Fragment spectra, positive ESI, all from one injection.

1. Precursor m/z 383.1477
strong (>30%): 299.1046 [C13H19N2O4S+] 104.0527 [C4H10NS+] 347.1268 [C14H23N2O6S+] 182.0634 [C9H12NOS+] 168.0653 [C8H10NO3+] 329.1158 [C14H21N2O5S+] 212.0737 81.0335 [C5H5O+]
medium (5-30%): 221.0953 [C8H17N2O3S+] 216.0865 [C9H14NO5+]
Identity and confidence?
Likely formula C14H26N2O8S ([M+H]+, ion C14H27N2O8S+). Class: Carboxylic acids and derivatives. Confidence 0.96. Elutes at 22 s.
Candidates for C14H26N2O8S [M+H]+, with the chance of each: 0.09 CSCCC(NCC(=O)C(O)C(O)C(O)CO)C(=O)NC(C)C(=O)O (in silico) | 0.03 CSCCC(NC(=O)C(C)NCC(=O)C(O)C(O)C(O)CO)C(=O)O (in silico) | 0.88 other

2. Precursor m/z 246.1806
strong (>30%): 246.1807 [precursor] 84.0808 [C5H10N+] 72.0810 [C4H10N+] 229.1544 [C11H21N2O3+] 86.0964 [C5H12N+]
medium (5-30%): 183.1124 [C9H15N2O2+] 112.1119 [C7H14N+] 200.1278 [C10H18NO3+] 129.1021 [C6H13N2O+] 228.1232
Annotation?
Likely formula C11H23N3O3 ([M+H]+, ion C11H24N3O3+). Class: Carboxylic acids and derivatives. Confidence 0.94. Elutes at 23 s.
Candidates for C11H23N3O3 [M+H]+, with the chance of each: 0.45 N8-succinylspermidine, NCCCNCCCCNC(=O)CCC(=O)O | 0.55 other

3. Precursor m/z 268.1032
strong (>30%): 152.0566 [C5H6N5O+] 136.0617 [C5H6N5+]
medium (5-30%): 137.0457 [C5H5N4O+]
weak (<5%): 117.0545 268.1029 [precursor] 118.0861 72.0810 153.0608 86.0964 153.0415
What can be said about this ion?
Likely formula C10H13N5O4 ([M+H]+, ion C10H14N5O4+). Class: Purine nucleosides. Confidence 0.98. Elutes at 23 s.
Candidates for C10H13N5O4 [M+H]+, with the chance of each: 0.14 2'-Deoxyguanosine, N=c1nc(O)c2ncn(C3CC(O)C(CO)O3)c2[nH]1 | 0.86 other

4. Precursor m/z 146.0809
strong (>30%): 90.0548 [C3H8NO2+] 128.0703 [C6H10NO2+] 86.0600 [C4H8NO+] 72.0445 [C3H6NO+]
medium (5-30%): 57.0339 [C3H5O+] 84.0807 99.0439 128.0191 128.1068 86.0963
What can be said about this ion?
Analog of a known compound (CCCCC(=O)NCCC(=O)O); mass difference -28.0313, -C2H4. So [M+H]+ of C6H11NO3. The link is tentative. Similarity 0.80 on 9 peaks. Elutes at 24 s.

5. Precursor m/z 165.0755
strong (>30%): 103.0388 [C4H7O3+] 87.0440 [C4H7O2+]
medium (5-30%): 89.0596 [C4H9O2+] 123.0439 147.0466 119.0490 95.0490 119.0162 107.0701 [C4H11O3+] 100.0242
What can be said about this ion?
Likely formula C6H12O5 ([M+H]+, ion C6H13O5+). Confidence 0.97. Elutes at 25 s.

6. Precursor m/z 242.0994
strong (>30%): 242.0997 [precursor]
medium (5-30%): 112.0368 [C3H7NNaO2+] 224.0893 [C9H15NNaO4+] 153.0521 [C6H10NaO3+]
weak (<5%): 89.0598 171.0623 [C6H12NaO4+] 84.0808 196.1255 194.0785 [C8H13NNaO3+] 195.1227
What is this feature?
Neutral formula C9H17NO5 ([M+Na]+); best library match pantothenic acid, SMILES CC(C)(CO)C(O)C(=O)NCCC(=O)O. Belongs to Organic oxygen compounds > Organooxygen compounds. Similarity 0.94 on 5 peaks. Elutes at 30 s.

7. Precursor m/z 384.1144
strong (>30%): 252.0723 [C9H10N5O4+]
medium (5-30%): 213.1231 384.1145 [precursor] 162.0772 [C7H8N5+] 234.0620 [C9H8N5O3+] 70.0653 136.0616 [C5H6N5+] 144.1017 220.1179 206.0672 [C8H8N5O2+]
Annotation?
Formula C14H17N5O8, ion [M+H]+. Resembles S-N6-succinyladenosine (OC(=O)CC(Nc1ncnc2c1ncn2C1OC(CO)C(O)C1O)C(=O)O) but not peak for peak; possibly an isomer. Class: Purine nucleosides. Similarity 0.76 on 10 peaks. Elutes at 32 s.

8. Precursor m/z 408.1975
strong (>30%): 96.0443 [C5H6NO+] 324.1549 [C15H22N3O5+] 144.0654 [C6H10NO3+] 166.0861 [C9H12NO2+] 212.0915 [C10H14NO4+] 126.0548 [C6H8NO2+] 354.1656 [C16H24N3O6+]
medium (5-30%): 187.1074 [C8H15N2O3+] 229.1181 [C10H17N2O4+] 86.0964 [C5H12N+]
Best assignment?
Likely formula C16H29N3O9 ([M+H]+, ion C16H30N3O9+). Confidence 0.98. Elutes at 34 s.

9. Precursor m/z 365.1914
strong (>30%): 281.1488 [C14H21N2O4+]
medium (5-30%): 329.1700 [C15H25N2O6+] 122.0599 [C7H8NO+] 311.1591 [C15H23N2O5+] 203.1388 [C9H19N2O3+] 132.1018 [C6H14NO2+] 154.0861 [C8H12NO2+] 235.1438 [C13H19N2O2+] 86.0964 [C5H12N+] 210.1122
Annotation?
Likely formula C15H28N2O8 ([M+H]+, ion C15H29N2O8+). Class: Carboxylic acids and derivatives. Confidence 0.96. Elutes at 34 s.

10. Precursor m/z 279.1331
strong (>30%): 116.0705 [C5H10NO2+] 136.0756 [C8H10NO+]
medium (5-30%): 279.1331 [precursor] 70.0653 [C4H8N+] 119.0490 [C8H7O+]
weak (<5%): 114.0549 [C5H8NO2+] 260.1182 147.0439 [C9H7O2+] 91.0541 [C7H7+] 137.0790
Annotation?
Ion formula C14H19N2O4+; adduct and structure open. Possibly formed in the source. Confidence 1.00. Elutes at 37 s.

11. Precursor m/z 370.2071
strong (>30%): 370.2063 [precursor] 132.0654 [C5H10NO3+] 89.0597 [C4H9O2+] 68.0497 [C4H6N+] 86.0600 [C4H8NO+] 114.0549 [C5H8NO2+] 133.0858
medium (5-30%): 87.0440 [C4H7O2+] 352.1958 [C15H30NO8+] 147.1165 [C11H15+]
Which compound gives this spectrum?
Likely formula C15H31NO9 ([M+H]+, ion C15H32NO9+). Class: Carboxylic acids and derivatives. Confidence 0.95. Elutes at 38 s.

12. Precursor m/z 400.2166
strong (>30%): 400.2174 [precursor] 72.0446 89.0597 [C4H9O2+] 354.2122 [C15H32NO8+]
medium (5-30%): 315.1332 133.0858 118.0497 120.0807 321.1217 305.1563
What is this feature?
Formula only (level 4): ion C16H34NO10+; adduct uncertain. Elutes at 42 s.

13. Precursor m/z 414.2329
strong (>30%): 414.2333 [precursor] 132.0654 [C5H10NO3+] 68.0497 [C4H6N+] 86.0600 [C4H8NO+] 114.0548 [C5H8NO2+] 89.0596 [C4H9O2+]
medium (5-30%): 87.0440 [C4H7O2+] 133.0858 396.2223 [C17H34NO9+] 368.2274 [C16H34NO8+]
Identity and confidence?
Ion formula probably C17H36NO10+. Confidence 0.56. Elutes at 60 s.

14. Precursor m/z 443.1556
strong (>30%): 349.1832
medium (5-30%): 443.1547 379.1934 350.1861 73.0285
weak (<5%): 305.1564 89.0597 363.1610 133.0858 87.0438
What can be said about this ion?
Not annotated. Elutes at 69 s.

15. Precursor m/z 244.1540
strong (>30%): 85.0284 [C4H5O2+]
medium (5-30%): 185.0806 [C9H13O4+] 244.1538 [precursor] 86.0964 [C5H12N+] 83.0492 [C5H7O+] 84.0807 [C5H10N+] 84.9597 56.9651 70.0654 [C4H8N+]
weak (<5%): 60.0812 [C3H10N+]
What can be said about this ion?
Lipid: CAR 5:1 (C12H21NO4, [M+H]+). Elutes at 74 s.

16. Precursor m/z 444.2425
strong (>30%): 444.2437 [precursor] 72.0446 [C3H6NO+] 89.0597 [C4H9O2+] 398.2385 [C17H36NO9+]
medium (5-30%): 133.0858 118.0496 [C4H8NO3+] 130.0862 [C6H12NO2+] 87.0439 [C4H7O2+] 73.0286 [C3H5O2+] 98.0600 [C5H8NO+]
Identity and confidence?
Ion formula probably C18H38NO11+. Confidence 0.58. Elutes at 81 s.

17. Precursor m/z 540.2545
strong (>30%): 313.1535 [C18H21N2O3+] 216.1230 [C10H18NO4+] 341.1493 116.0704 [C5H10NO2+] 361.1756 [C19H25N2O5+] 456.2121 [C24H30N3O6+] 280.1169 [C14H18NO5+]
medium (5-30%): 150.0912 [C9H12NO+] 198.1124 [C10H16NO3+] 343.1655 [C19H23N2O4+]
Annotation?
Likely formula C25H37N3O10 ([M+H]+, ion C25H38N3O10+). Class: Carboxylic acids and derivatives. Confidence 0.90. Elutes at 101 s.
Candidates for C25H37N3O10 [M+H]+, with the chance of each: 0.11 CC(C)C(NCC(=O)C(O)C(O)C(O)CO)C(=O)NC(Cc1ccc(O)cc1)C(=O)N1CCCC1C(=O)O (in silico) | 0.06 CC(C)C(NC(=O)C(Cc1ccc(O)cc1)NCC(=O)C(O)C(O)C(O)CO)C(=O)N1CCCC1C(=O)O (in silico) | 0.83 other

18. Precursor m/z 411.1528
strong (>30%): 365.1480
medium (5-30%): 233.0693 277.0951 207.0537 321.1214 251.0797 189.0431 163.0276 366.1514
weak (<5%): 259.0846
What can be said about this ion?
Unassigned. Elutes at 127 s.

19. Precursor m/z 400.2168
strong (>30%): 103.0389 [C4H7O3+]
medium (5-30%): 279.1431 [C12H23O7+] 147.0650 [C6H11O4+] 89.0596 [C4H9O2+] 103.0752 [C5H11O2+] 133.0858 87.0440 [C4H7O2+] 191.0911 [C8H15O5+] 309.1533 [C13H25O8+] 400.2156 [precursor]
What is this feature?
Likely formula C16H30O10 ([M+NH4]+, ion C16H34NO10+). Class: Carboxylic acids and derivatives. Confidence 0.91. Elutes at 130 s.
Candidates for C16H30O10 [M+NH4]+, with the chance of each: 0.14 COC(=O)CCOCCOCCOCCOCCOCCOCC(=O)O | 0.11 CCOC(=O)COCCOCCOCCOCCOCCOCC(=O)O (in silico) | 0.75 other

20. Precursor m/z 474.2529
strong (>30%): 89.0597 [C4H9O2+] 87.0440 [C4H7O2+] 133.0858 85.0284 [C4H5O2+]
medium (5-30%): 139.0388 [C7H7O3+] 201.0755 [C9H13O5+] 129.0545 [C6H9O3+] 113.0232 [C5H5O3+] 177.1121 [C8H17O4+] 69.0337 [C4H5O+]
Best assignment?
Likely formula C19H36O12 ([M+NH4]+, ion C19H40NO12+). Confidence 0.97. Elutes at 133 s.

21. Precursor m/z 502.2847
strong (>30%): 502.2853 [precursor] 132.0654 [C5H10NO3+] 68.0497 [C4H6N+] 86.0600 [C4H8NO+] 89.0596 [C4H9O2+] 114.0548 [C5H8NO2+] 87.0440 [C4H7O2+]
medium (5-30%): 133.0857 484.2734 [C21H42NO11+] 140.0704 [C7H10NO2+]
Best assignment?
Likely formula C21H43NO12 ([M+H]+, ion C21H44NO12+). Confidence 0.70. Elutes at 135 s.

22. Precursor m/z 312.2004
strong (>30%): 87.0440 [C4H7O2+] 89.0596 [C4H9O2+] 133.0858 131.0702 [C6H11O3+]
medium (5-30%): 312.2009 [precursor] 175.0963 103.0753 [C5H11O2+] 59.0495 [C3H7O+] 177.1120 [C8H17O4+] 209.1382
Best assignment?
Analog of Hexaethylene glycol (OCCOCCOCCOCCOCCOCCO); mass difference +29.0265, +CH3N. Formula C13H29NO7, [M+H]+. The scaffold is a hypothesis. Elutes at 147 s.

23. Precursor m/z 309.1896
strong (>30%): 89.0596 [C4H9O2+] 133.0858
medium (5-30%): 87.0441 [C4H7O2+]
weak (<5%): 103.0387 [C4H7O3+] 73.0649 [C4H9O+] 84.0807 177.1118 117.0908 59.0496 115.0752
What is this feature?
Likely formula C14H28O7 ([M+H]+, ion C14H29O7+). Confidence 0.91. Elutes at 154 s.
Candidates, with the chance of each: 0.41 21-Crown-7, C1COCCOCCOCCOCCOCCOCCO1 as [M+H]+ | 0.40 heptaethylene glycol, OCCOCCOCCOCCOCCOCCOCCO as [M+H-H2O]+ | 0.19 other

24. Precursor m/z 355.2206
strong (>30%): 89.0596 84.0808 [C5H10N+] 355.2221 [precursor] 73.0649 [C4H9O+] 82.0652 [C5H8N+] 117.0909 [C6H13O2+] 133.0858 309.2163 [C17H29N2O3+]
medium (5-30%): 130.0861 [C6H12NO2+] 291.2058 [C17H27N2O2+]
Identity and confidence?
Ion formula C18H31N2O5+; adduct and structure open. Confidence 0.93. Elutes at 173 s.

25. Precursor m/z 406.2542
strong (>30%): 128.1068 [C7H14NO+] 323.1959 [C17H27N2O4+] 86.0964 [C5H12N+] 287.1957 [C14H27N2O4+] 164.1068 [C10H14NO+]
medium (5-30%): 319.1060 245.1855 [C12H25N2O3+] 210.1124 [C11H16NO3+] 277.1901 [C16H25N2O2+] 257.1852 [C13H25N2O3+]
Identity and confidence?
Ion formula probably C18H36N3O7+. Confidence 0.57. Elutes at 177 s.

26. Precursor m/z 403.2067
strong (>30%): 367.1862 [C18H27N2O6+] 403.2066 [precursor] 385.1964 [C18H29N2O7+] 241.1543 [C12H21N2O3+] 82.0651 [C5H8N+] 226.1074 [C11H16NO4+]
medium (5-30%): 195.1489 [C11H19N2O+] 210.1124 [C11H16NO3+] 362.1905 89.0596 [C4H9O2+]
What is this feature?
Ion formula probably C18H31N2O8+. Confidence 0.81. Elutes at 178 s.

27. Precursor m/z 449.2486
strong (>30%): 230.1385 [C11H20NO4+] 204.0865 [C8H14NO5+] 300.1432 [C14H22NO6+]
medium (5-30%): 272.1488 [C13H22NO5+] 318.1541 [C14H24NO7+] 144.0654 [C6H10NO3+] 290.1588 [C13H24NO6+] 89.0597 [C4H9O2+] 168.0653 [C8H10NO3+] 212.1279 [C11H18NO3+]
Annotation?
Likely formula C20H36N2O9 ([M+H]+, ion C20H37N2O9+). Class: Carboxylic acids and derivatives. Confidence 0.97. Elutes at 190 s.

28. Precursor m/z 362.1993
strong (>30%): 99.0439 [C5H7O2+] 117.0545 [C5H9O3+] 71.0493 [C4H7O+]
medium (5-30%): 122.0268 [C3H8NO2S+] 223.1692 [C14H23O2+] 163.1480 [C12H19+] 187.1479 [C14H19+] 109.1011 [C8H13+] 95.0854 [C7H11+] 205.1585 [C14H21O+]
Identity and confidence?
Likely formula C17H31NO5S ([M+H]+, ion C17H32NO5S+). Confidence 0.78. Elutes at 224 s.

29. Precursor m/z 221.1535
strong (>30%): 93.0698 [C7H9+] 221.1533 [precursor] 203.1428 [C14H19O+] 175.1479 [C13H19+] 174.9847 119.0853 [C9H11+] 123.0802 [C8H11O+] 185.1322 [C14H17+] 81.0699 [C6H9+] 95.0854 [C7H11+]
Annotation?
Ion formula C14H21O2+; adduct and structure open. Confidence 1.00. Elutes at 229 s.

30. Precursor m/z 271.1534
strong (>30%): 129.0544 [C6H9O3+] 193.1220 [C12H17O2+] 111.0439 [C6H7O2+] 235.1326 [C14H19O3+] 217.1222 [C14H17O2+] 175.1115 [C12H15O+]
medium (5-30%): 171.1166 [C13H15+] 147.1166 [C11H15+] 133.1010 135.0802 [C9H11O+]
Identity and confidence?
Ion formula C14H23O5+; adduct and structure open. Confidence 0.93. Elutes at 232 s.

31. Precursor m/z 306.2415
strong (>30%): 306.2413 [precursor] 91.0541 [C7H7+]
medium (5-30%): 214.1801 [C12H24NO2+] 58.0655 [C3H8N+] 239.0953 84.0808 [C5H10N+]
weak (<5%): 95.0853 [C7H11+] 81.0698 [C6H9+] 107.0853 [C8H11+] 109.1010 [C8H13+]
Best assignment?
Likely formula C19H32NO2 ([M]+, ion C19H32NO2+). Confidence 0.91. Elutes at 240 s.
Candidates for C19H32NO2 [M]+, with the chance of each: 0.21 C[N+](C)(CCCCCCCCCC(=O)O)Cc1ccccc1 (in silico) | 0.79 other

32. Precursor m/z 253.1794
strong (>30%): 135.1166 [C10H15+] 93.0698 [C7H9+] 175.1480 [C13H19+] 107.0854 [C8H11+]
medium (5-30%): 119.0854 [C9H11+] 235.1689 [C15H23O2+] 95.0854 [C7H11+] 133.1010 69.0701 [C5H9+] 109.1011 [C8H13+]
Best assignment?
Likely formula C15H24O3 ([M+H]+, ion C15H25O3+). Confidence 0.76. Elutes at 243 s.

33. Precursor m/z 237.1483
strong (>30%): 81.0699 [C6H9+] 219.1379 [C14H19O2+] 173.1323 [C13H17+] 201.1271 [C14H17O+] 95.0854 [C7H11+] 123.0803 [C8H11O+] 121.0646 [C8H9O+] 202.0510 91.0541 [C7H7+] 93.0698 [C7H9+]
Annotation?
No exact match. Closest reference: 8-[3-oxo-2-[(E)-pent-2-enyl]cyclopenten-1-yl]octanoic acid, CCC=CCC1=C(CCCCCCCC(=O)O)CCC1=O ([M+H]+ 293.2111), shifted by -56.0626 (-C4H8). That gives C14H20O3 ([M+H]+). The formula is firmer than the structure. Elutes at 248 s.

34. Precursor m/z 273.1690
strong (>30%): 195.1377 [C12H19O2+] 219.1379 [C14H19O2+] 149.1324 [C11H17+] 159.1167 [C12H15+] 237.1482 [C14H21O3+] 177.1272 [C12H17O+] 213.1482 [C12H21O3+]
medium (5-30%): 81.0699 [C6H9+] 201.1270 [C14H17O+] 255.1585 [C14H23O4+]
Which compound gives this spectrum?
Likely formula C14H24O5 ([M+H]+, ion C14H25O5+). Confidence 0.88. Elutes at 249 s.
Candidates for C14H24O5 [M+H]+, with the chance of each: 0.34 8-[5-(carboxymethyl)oxolan-2-yl]octanoic acid, O=C(O)CCCCCCCC1CCC(CC(=O)O)O1 | 0.66 other

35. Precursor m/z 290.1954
strong (>30%): 195.1377 [C12H19O2+] 255.1586 [C14H23O4+] 237.1482 [C14H21O3+] 219.1378 [C14H19O2+] 213.1482 [C12H21O3+] 149.1324 [C11H17+] 177.1272 [C12H17O+] 159.1167 [C12H15+]
medium (5-30%): 201.1271 [C14H17O+] 81.0699 [C6H9+]
Annotation?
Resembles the [M+NH4]+ spectrum of FA 13:1;O3 (m/z 278.1962); the precursor differs by +C. Ion C14H28NO5+, neutral C14H24O5. The link is tentative. Elutes at 249 s.

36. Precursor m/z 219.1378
strong (>30%): 219.1374 [precursor] 201.1274 [C14H17O+] 200.1279 173.1325 [C13H17+] 99.0803 [C6H11O+] 81.0699 [C6H9+] 121.0648 [C8H9O+] 95.0855 [C7H11+] 107.0492 [C7H7O+]
medium (5-30%): 123.0801 [C8H11O+]
Identity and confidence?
Ion formula C14H19O2+; adduct and structure open. Confidence 1.00. May be an in-source fragment of scan 33. Elutes at 250 s.

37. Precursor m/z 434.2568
strong (>30%): 89.0596 398.2357 [C21H36NO4S+] 277.2156 [C18H29O2+] 81.0699 [C6H9+] 416.2464 [C21H38NO5S+] 295.2260 [C18H31O3+] 95.0854 [C7H11+] 67.0545 [C5H7+] 244.1361 [C12H22NO2S+] 133.0859
What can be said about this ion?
Likely formula C21H39NO6S ([M+H]+, ion C21H40NO6S+). Confidence 0.75. Elutes at 258 s.

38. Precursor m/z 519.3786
strong (>30%): 84.0808 [C5H10N+] 519.3801 [precursor] 129.1021 [C6H13N2O+] 130.0862 [C6H12NO2+] 147.1126 [C6H15N2O2+]
medium (5-30%): 89.0596 133.0858
weak (<5%): 87.0440 [C4H7O2+] 177.1120 73.0286
Which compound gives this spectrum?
Ion formula C30H51N2O5+; adduct and structure open. Confidence 1.00. Elutes at 262 s.

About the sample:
Organism or sample type: Homo sapiens
Acquired on: Q Exactive
Study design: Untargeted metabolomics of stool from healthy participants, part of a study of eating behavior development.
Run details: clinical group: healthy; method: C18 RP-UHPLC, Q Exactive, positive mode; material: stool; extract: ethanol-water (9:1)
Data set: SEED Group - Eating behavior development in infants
